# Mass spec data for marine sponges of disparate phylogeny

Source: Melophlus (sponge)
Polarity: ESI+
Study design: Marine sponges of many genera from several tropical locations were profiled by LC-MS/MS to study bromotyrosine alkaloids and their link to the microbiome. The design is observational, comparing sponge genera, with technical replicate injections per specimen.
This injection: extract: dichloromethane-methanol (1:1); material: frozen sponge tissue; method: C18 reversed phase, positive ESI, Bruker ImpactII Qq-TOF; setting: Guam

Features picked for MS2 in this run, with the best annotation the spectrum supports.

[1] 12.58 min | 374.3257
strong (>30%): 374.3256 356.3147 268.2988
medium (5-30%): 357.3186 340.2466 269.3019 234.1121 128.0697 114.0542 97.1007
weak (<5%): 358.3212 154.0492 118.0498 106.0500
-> C21H44NO4+; most likely C21H43NO4 as [M+H]+. No structure assigned.
Peak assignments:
97.1007 C7H13+
114.0542 C5H8NO2+
118.0498 C4H8NO3+
128.0697 C6H10NO2+
268.2988 C18H38N+ (loss of C3H6O4)
356.3147 C21H42NO3+ (loss of H2O)
374.3256 C21H44NO4+ precursor

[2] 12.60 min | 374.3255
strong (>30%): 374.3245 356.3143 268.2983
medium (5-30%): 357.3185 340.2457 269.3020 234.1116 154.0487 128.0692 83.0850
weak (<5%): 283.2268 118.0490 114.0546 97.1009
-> C21H44NO4+; most likely C21H43NO4 as [M+H]+. No structure assigned.
Peak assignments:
83.0850 C6H11+
97.1009 C7H13+
114.0546 C5H8NO2+
118.0490 C4H8NO3+
268.2983 C18H38N+ (loss of C3H6O4)
356.3143 C21H42NO3+ (loss of H2O)
374.3245 C21H44NO4+ precursor

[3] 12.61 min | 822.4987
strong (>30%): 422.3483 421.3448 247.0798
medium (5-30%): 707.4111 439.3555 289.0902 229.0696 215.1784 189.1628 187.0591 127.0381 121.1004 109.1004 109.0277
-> C44H72NO13+; most likely C44H68O13 as [M+NH4]+. No structure assigned. Class: Prenol lipids.
Peak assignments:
109.0277 C6H5O2+
109.1004 C8H13+
121.1004 C9H13+
127.0381 C6H7O3+
187.0591 C8H11O5+
189.1628 C14H21+
215.1784 C16H23+
229.0696 C10H13O6+
247.0798 C10H15O7+
289.0902 C12H17O8+
421.3448 C30H45O+
439.3555 C30H47O2+
707.4111 C42H59O9+ (loss of C2H13NO4)

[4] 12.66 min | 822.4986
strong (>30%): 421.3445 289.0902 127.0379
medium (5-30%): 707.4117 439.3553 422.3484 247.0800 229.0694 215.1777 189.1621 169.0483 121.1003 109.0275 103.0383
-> C44H72NO13+; most likely C44H68O13 as [M+NH4]+. No structure assigned.
Peak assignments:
103.0383 C4H7O3+
109.0275 C6H5O2+
121.1003 C9H13+
229.0694 C10H13O6+
247.0800 C10H15O7+
289.0902 C12H17O8+
421.3445 C30H45O+
439.3553 C30H47O2+
707.4117 C42H59O9+ (loss of C2H13NO4)

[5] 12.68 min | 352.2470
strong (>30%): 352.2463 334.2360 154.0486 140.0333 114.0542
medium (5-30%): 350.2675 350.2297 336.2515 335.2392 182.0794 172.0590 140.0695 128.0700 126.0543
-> C20H34NO4+; most likely C20H33NO4 as [M+H]+. No structure assigned.
Peak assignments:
114.0542 C5H8NO2+
126.0543 C6H8NO2+
128.0700 C6H10NO2+
140.0333 C6H6NO3+
334.2360 C20H32NO3+ (loss of H2O)
352.2463 C20H34NO4+ precursor

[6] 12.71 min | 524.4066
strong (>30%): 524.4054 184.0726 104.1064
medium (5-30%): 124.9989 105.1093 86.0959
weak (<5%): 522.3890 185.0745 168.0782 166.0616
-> C27H59NO6P+; most likely C27H58NO6P as [M+H]+. No structure assigned.
Peak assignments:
86.0959 C5H12N+
104.1064 C5H14NO+
124.9989 C2H6O4P+
168.0782 C5H15NO3P+
184.0726 C5H15NO4P+
524.4054 C27H59NO6P+ precursor

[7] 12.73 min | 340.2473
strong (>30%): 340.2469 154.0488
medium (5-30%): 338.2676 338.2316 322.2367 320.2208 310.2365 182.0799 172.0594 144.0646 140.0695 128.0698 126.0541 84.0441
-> C19H34NO4+; most likely C19H33NO4 as [M+H]+. No structure assigned.
Peak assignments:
84.0441 C4H6NO+
126.0541 C6H8NO2+
128.0698 C6H10NO2+
144.0646 C6H10NO3+ (loss of C13H24O)
154.0488 C7H8NO3+ (loss of C12H26O)
172.0594 C7H10NO4+ (loss of C12H24)
310.2365 C18H32NO3+ (loss of CH2O)
322.2367 C19H32NO3+ (loss of H2O)
340.2469 C19H34NO4+ precursor

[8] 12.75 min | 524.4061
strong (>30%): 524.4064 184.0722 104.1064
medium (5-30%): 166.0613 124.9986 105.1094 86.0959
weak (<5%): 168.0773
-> The ion is C27H59NO6P+. Class: Glycerophospholipids.
Peak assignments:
86.0959 C5H12N+
104.1064 C5H14NO+
184.0722 C5H15NO4P+
524.4064 C27H59NO6P+ precursor

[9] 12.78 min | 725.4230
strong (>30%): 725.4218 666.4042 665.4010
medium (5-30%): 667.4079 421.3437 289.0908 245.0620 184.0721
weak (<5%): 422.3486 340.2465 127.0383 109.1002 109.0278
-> C40H62NaO10+; most likely C40H62O10 as [M+Na]+. No structure assigned.
Peak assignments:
184.0721 C9H12O4+•
245.0620 C8H14NaO7+
421.3437 C28H46NaO+
665.4010 C38H58NaO8+ (loss of C2H4O2)
725.4218 C40H62NaO10+ precursor

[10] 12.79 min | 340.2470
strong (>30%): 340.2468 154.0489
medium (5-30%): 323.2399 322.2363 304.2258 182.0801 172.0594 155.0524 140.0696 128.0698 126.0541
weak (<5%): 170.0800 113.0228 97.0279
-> C19H34NO4+; most likely C19H33NO4 as [M+H]+. No structure assigned.
Peak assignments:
97.0279 C5H5O2+
126.0541 C6H8NO2+
128.0698 C6H10NO2+
140.0696 C7H10NO2+
154.0489 C7H8NO3+ (loss of C12H26O)
172.0594 C7H10NO4+ (loss of C12H24)
182.0801 C9H12NO3+ (loss of C10H22O)
304.2258 C19H30NO2+ (loss of 2 H2O)
322.2363 C19H32NO3+ (loss of H2O)
340.2468 C19H34NO4+ precursor

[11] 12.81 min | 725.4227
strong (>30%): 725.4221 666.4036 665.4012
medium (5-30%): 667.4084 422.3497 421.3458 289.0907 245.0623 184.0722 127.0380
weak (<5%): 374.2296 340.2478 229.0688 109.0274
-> C40H62NaO10+; most likely C40H62O10 as [M+Na]+. No structure assigned.
Peak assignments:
109.0274 C6H5O2+
127.0380 C6H7O3+
184.0722 C9H12O4+•
229.0688 C8H14NaO6+
245.0623 C8H14NaO7+
665.4012 C38H58NaO8+ (loss of C2H4O2)
725.4221 C40H62NaO10+ precursor

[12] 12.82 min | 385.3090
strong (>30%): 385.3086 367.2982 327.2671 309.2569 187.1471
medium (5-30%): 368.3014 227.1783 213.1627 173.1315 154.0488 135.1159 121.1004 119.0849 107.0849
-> The ion is C26H41O2+.
Peak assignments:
107.0849 C8H11+
119.0849 C9H11+
121.1004 C9H13+
135.1159 C10H15+
173.1315 C13H17+
187.1471 C14H19+ (loss of C12H22O2)
213.1627 C16H21+ (loss of C10H20O2)
227.1783 C17H23+ (loss of C9H18O2)
309.2569 C23H33+ (loss of C3H8O2)
327.2671 C23H35O+ (loss of C3H6O)
367.2982 C26H39O+ (loss of H2O)
385.3086 C26H41O2+ precursor

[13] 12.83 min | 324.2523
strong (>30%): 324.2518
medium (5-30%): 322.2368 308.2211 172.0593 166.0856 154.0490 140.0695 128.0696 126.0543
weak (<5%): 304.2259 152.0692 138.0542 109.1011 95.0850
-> C19H34NO3+; most likely C19H33NO3 as [M+H]+. No structure assigned.
Chance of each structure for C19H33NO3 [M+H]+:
Melophlin O, CCC(C)CCCCCCCCC(O)=C1C(=O)C(C)N(C)C1=O (15%)
Melophlin N, CC(C)CCCCCCCCCC(O)=C1C(=O)C(C)N(C)C1=O (12%)
Melophlin C, CCCCCCCC(C)CCCC(O)=C1C(=O)C(C)N(C)C1=O (9%)
melophlin B, CCCCCCCCC(C)CCC(O)=C1C(=O)C(C)N(C)C1=O (6%)
other (58%)
Peak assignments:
95.0850 C7H11+
109.1011 C8H13+
126.0543 C6H8NO2+ (loss of C13H26O)
128.0696 C6H10NO2+ (loss of C13H24O)
138.0542 C7H8NO2+ (loss of C12H26O)
154.0490 C7H8NO3+ (loss of C12H26)
166.0856 C9H12NO2+ (loss of C10H22O)
308.2211 C18H30NO3+ (loss of CH4)
324.2518 C19H34NO3+ precursor

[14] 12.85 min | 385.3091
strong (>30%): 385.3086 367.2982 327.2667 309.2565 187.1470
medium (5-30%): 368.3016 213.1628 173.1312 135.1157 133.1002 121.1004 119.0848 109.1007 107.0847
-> The ion is C26H41O2+.
Peak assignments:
107.0847 C8H11+
109.1007 C8H13+
119.0848 C9H11+
121.1004 C9H13+
133.1002 C10H13+
187.1470 C14H19+ (loss of C12H22O2)
213.1628 C16H21+ (loss of C10H20O2)
309.2565 C23H33+ (loss of C3H8O2)
327.2667 C23H35O+ (loss of C3H6O)
367.2982 C26H39O+ (loss of H2O)
385.3086 C26H41O2+ precursor

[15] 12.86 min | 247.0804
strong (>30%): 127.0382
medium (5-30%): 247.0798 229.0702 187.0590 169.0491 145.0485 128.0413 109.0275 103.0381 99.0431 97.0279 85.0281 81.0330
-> The ion is C10H15O7+.
Peak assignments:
81.0330 C5H5O+ (loss of C5H10O6)
85.0281 C4H5O2+ (loss of C6H10O5)
97.0279 C5H5O2+ (loss of C5H10O5)
99.0431 C5H7O2+ (loss of C5H8O5)
103.0381 C4H7O3+ (loss of C6H8O4)
109.0275 C6H5O2+ (loss of C4H10O5)
127.0382 C6H7O3+ (loss of C4H8O4)
145.0485 C6H9O4+ (loss of C4H6O3)
169.0491 C8H9O4+ (loss of C2H6O3)
187.0590 C8H11O5+ (loss of C2H4O2)
229.0702 C10H13O6+ (loss of H2O)
247.0798 C10H15O7+ precursor

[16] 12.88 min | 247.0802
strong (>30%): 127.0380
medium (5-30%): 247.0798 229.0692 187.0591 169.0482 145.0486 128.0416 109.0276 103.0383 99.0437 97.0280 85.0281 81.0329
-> The ion is C10H15O7+.
Peak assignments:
81.0329 C5H5O+ (loss of C5H10O6)
85.0281 C4H5O2+ (loss of C6H10O5)
97.0280 C5H5O2+ (loss of C5H10O5)
99.0437 C5H7O2+ (loss of C5H8O5)
103.0383 C4H7O3+ (loss of C6H8O4)
109.0276 C6H5O2+ (loss of C4H10O5)
127.0380 C6H7O3+ (loss of C4H8O4)
145.0486 C6H9O4+ (loss of C4H6O3)
187.0591 C8H11O5+ (loss of C2H4O2)
247.0798 C10H15O7+ precursor

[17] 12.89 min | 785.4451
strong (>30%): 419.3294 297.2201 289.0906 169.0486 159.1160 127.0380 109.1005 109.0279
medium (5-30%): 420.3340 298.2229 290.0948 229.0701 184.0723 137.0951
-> The ion is C44H65O12+.
Peak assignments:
109.0279 C6H5O2+
109.1005 C8H13+
127.0380 C6H7O3+
137.0951 C9H13O+
159.1160 C12H15+
169.0486 C8H9O4+
184.0723 C9H12O4+•
229.0701 C10H13O6+
289.0906 C12H17O8+
297.2201 C21H29O+
419.3294 C30H43O+

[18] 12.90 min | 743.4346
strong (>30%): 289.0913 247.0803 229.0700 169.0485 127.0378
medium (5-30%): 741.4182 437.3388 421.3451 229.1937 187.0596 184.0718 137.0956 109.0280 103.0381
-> The ion is C42H63O11+.
Peak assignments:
103.0381 C4H7O3+
109.0280 C6H5O2+
137.0956 C9H13O+
169.0485 C8H9O4+
187.0596 C8H11O5+
229.0700 C10H13O6+
229.1937 C17H25+
247.0803 C10H15O7+
289.0913 C12H17O8+
421.3451 C30H45O+
437.3388 C30H45O2+

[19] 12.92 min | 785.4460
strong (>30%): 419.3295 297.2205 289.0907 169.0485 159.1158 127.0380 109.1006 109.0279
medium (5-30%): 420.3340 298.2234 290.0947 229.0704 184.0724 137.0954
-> The ion is C44H65O12+.
Peak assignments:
109.0279 C6H5O2+
109.1006 C8H13+
127.0380 C6H7O3+
137.0954 C9H13O+
159.1158 C12H15+
169.0485 C8H9O4+
184.0724 C9H12O4+•
229.0704 C10H13O6+
289.0907 C12H17O8+
297.2205 C21H29O+
419.3295 C30H43O+

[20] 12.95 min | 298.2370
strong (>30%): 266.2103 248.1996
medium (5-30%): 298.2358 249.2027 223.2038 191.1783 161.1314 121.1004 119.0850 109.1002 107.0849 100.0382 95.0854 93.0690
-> C17H32NO3+; most likely C17H31NO3 as [M+H]+. No structure assigned.
Peak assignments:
93.0690 C7H9+
95.0854 C7H11+
107.0849 C8H11+ (loss of C9H21NO3)
109.1002 C8H13+ (loss of C9H19NO3)
119.0850 C9H11+ (loss of C8H21NO3)
121.1004 C9H13+ (loss of C8H19NO3)
161.1314 C12H17+ (loss of C5H15NO3)
191.1783 C14H23+ (loss of C3H9NO3)
248.1996 C16H26NO+ (loss of CH6O2)
266.2103 C16H28NO2+ (loss of CH4O)
298.2358 C17H32NO3+ precursor

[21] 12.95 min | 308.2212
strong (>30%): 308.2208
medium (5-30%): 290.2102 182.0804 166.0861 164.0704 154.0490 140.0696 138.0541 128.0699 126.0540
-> The ion is C18H30NO3+.
Peak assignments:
126.0540 C6H8NO2+ (loss of C12H22O)
128.0699 C6H10NO2+ (loss of C12H20O)
138.0541 C7H8NO2+ (loss of C11H22O)
140.0696 C7H10NO2+ (loss of C11H20O)
154.0490 C7H8NO3+ (loss of C11H22)
164.0704 C9H10NO2+ (loss of C9H20O)
166.0861 C9H12NO2+ (loss of C9H18O)
182.0804 C9H12NO3+ (loss of C9H18)
290.2102 C18H28NO2+ (loss of H2O)
308.2208 C18H30NO3+ precursor

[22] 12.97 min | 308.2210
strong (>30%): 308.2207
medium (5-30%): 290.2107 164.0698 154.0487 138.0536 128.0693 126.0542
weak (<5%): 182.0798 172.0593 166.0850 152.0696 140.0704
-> No confident match or formula.

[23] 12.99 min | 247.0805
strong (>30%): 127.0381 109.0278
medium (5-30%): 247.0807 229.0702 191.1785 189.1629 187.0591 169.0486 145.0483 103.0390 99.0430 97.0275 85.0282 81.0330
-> The ion is C10H15O7+.
Peak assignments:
81.0330 C5H5O+ (loss of C5H10O6)
85.0282 C4H5O2+ (loss of C6H10O5)
97.0275 C5H5O2+ (loss of C5H10O5)
103.0390 C4H7O3+ (loss of C6H8O4)
109.0278 C6H5O2+ (loss of C4H10O5)
127.0381 C6H7O3+ (loss of C4H8O4)
169.0486 C8H9O4+ (loss of C2H6O3)
187.0591 C8H11O5+ (loss of C2H4O2)
229.0702 C10H13O6+ (loss of H2O)
247.0807 C10H15O7+ precursor

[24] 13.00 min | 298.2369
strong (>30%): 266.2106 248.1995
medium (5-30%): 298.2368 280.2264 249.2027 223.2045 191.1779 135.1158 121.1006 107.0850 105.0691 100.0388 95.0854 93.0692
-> C17H32NO3+; most likely C17H31NO3 as [M+H]+. No structure assigned.
Peak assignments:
93.0692 C7H9+
95.0854 C7H11+
100.0388 C4H6NO2+ (loss of C13H26O)
105.0691 C8H9+ (loss of C9H23NO3)
107.0850 C8H11+ (loss of C9H21NO3)
121.1006 C9H13+ (loss of C8H19NO3)
135.1158 C10H15+ (loss of C7H17NO3)
223.2045 C15H27O+ (loss of C2H5NO2)
248.1995 C16H26NO+ (loss of CH6O2)
266.2106 C16H28NO2+ (loss of CH4O)
280.2264 C17H30NO2+ (loss of H2O)
298.2368 C17H32NO3+ precursor

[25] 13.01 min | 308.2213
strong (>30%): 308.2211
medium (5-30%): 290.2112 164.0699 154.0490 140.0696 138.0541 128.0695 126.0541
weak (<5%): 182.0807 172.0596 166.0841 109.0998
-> The ion is C18H30NO3+.
Peak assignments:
126.0541 C6H8NO2+ (loss of C12H22O)
138.0541 C7H8NO2+ (loss of C11H22O)
140.0696 C7H10NO2+ (loss of C11H20O)
154.0490 C7H8NO3+ (loss of C11H22)
164.0699 C9H10NO2+ (loss of C9H20O)
182.0807 C9H12NO3+ (loss of C9H18)
290.2112 C18H28NO2+ (loss of H2O)
308.2211 C18H30NO3+ precursor

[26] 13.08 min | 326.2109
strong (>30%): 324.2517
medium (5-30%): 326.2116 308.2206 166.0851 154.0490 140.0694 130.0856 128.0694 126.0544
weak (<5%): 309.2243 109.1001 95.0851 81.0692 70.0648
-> No annotation.

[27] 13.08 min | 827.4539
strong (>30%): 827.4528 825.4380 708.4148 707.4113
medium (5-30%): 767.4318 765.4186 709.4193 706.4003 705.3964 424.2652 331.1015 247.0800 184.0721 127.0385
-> C44H68NaO13+; most likely C44H68O13 as [M+Na]+. No structure assigned.
Peak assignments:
127.0385 C6H7O3+
184.0721 C9H12O4+•
767.4318 C42H64NaO11+ (loss of C2H4O2)
827.4528 C44H68NaO13+ precursor

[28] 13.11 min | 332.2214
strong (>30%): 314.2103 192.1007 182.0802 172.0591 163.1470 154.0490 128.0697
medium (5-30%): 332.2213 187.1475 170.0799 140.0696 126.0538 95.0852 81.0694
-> The ion is C20H30NO3+.
Peak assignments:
81.0694 C6H9+
95.0852 C7H11+
128.0697 C6H10NO2+
140.0696 C7H10NO2+ (loss of C13H20O)
154.0490 C7H8NO3+ (loss of C13H22)
182.0802 C9H12NO3+ (loss of C11H18)
187.1475 C14H19+ (loss of C6H11NO3)
314.2103 C20H28NO2+ (loss of H2O)
332.2213 C20H30NO3+ precursor

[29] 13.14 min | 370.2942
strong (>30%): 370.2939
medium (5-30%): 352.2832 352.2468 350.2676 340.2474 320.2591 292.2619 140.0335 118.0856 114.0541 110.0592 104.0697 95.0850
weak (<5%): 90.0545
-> The ion is C21H40NO4+.
Peak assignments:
90.0545 C3H8NO2+
95.0850 C7H11+
104.0697 C4H10NO2+
110.0592 C6H8NO+
114.0541 C5H8NO2+
118.0856 C5H12NO2+
140.0335 C6H6NO3+
292.2619 C19H34NO+ (loss of C2H6O3)
320.2591 C20H34NO2+ (loss of CH6O2)
340.2474 C19H34NO4+ (loss of C2H6)
352.2832 C21H38NO3+ (loss of H2O)
370.2939 C21H40NO4+ precursor

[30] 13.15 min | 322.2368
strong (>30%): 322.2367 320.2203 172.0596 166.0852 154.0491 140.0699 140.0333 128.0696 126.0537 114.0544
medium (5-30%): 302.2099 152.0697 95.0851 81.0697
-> The ion is C19H32NO3+.
Peak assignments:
81.0697 C6H9+
95.0851 C7H11+
114.0544 C5H8NO2+
128.0696 C6H10NO2+ (loss of C13H22O)
140.0333 C6H6NO3+ (loss of C13H26)
140.0699 C7H10NO2+ (loss of C12H22O)
152.0697 C8H10NO2+ (loss of C11H22O)
154.0491 C7H8NO3+ (loss of C12H24)
166.0852 C9H12NO2+ (loss of C10H20O)
322.2367 C19H32NO3+ precursor

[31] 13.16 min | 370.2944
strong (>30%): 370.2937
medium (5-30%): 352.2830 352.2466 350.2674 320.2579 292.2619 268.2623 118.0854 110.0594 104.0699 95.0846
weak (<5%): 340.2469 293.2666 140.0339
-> The ion is C21H40NO4+.
Peak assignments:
95.0846 C7H11+
104.0699 C4H10NO2+
110.0594 C6H8NO+
118.0854 C5H12NO2+
140.0339 C6H6NO3+
268.2623 C17H34NO+ (loss of C4H6O3)
292.2619 C19H34NO+ (loss of C2H6O3)
320.2579 C20H34NO2+ (loss of CH6O2)
340.2469 C19H34NO4+ (loss of C2H6)
352.2830 C21H38NO3+ (loss of H2O)
370.2937 C21H40NO4+ precursor

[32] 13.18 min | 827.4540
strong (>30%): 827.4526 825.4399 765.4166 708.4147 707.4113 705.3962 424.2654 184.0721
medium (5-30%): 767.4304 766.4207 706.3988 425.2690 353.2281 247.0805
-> No confident match or formula.

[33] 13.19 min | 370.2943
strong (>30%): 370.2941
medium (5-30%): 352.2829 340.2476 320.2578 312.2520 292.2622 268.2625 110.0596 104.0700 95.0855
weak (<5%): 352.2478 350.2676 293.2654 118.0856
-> The ion is C21H40NO4+.
Peak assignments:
95.0855 C7H11+
104.0700 C4H10NO2+
110.0596 C6H8NO+
118.0856 C5H12NO2+
268.2625 C17H34NO+ (loss of C4H6O3)
292.2622 C19H34NO+ (loss of C2H6O3)
312.2520 C18H34NO3+ (loss of C3H6O)
320.2578 C20H34NO2+ (loss of CH6O2)
340.2476 C19H34NO4+ (loss of C2H6)
352.2829 C21H38NO3+ (loss of H2O)
370.2941 C21H40NO4+ precursor
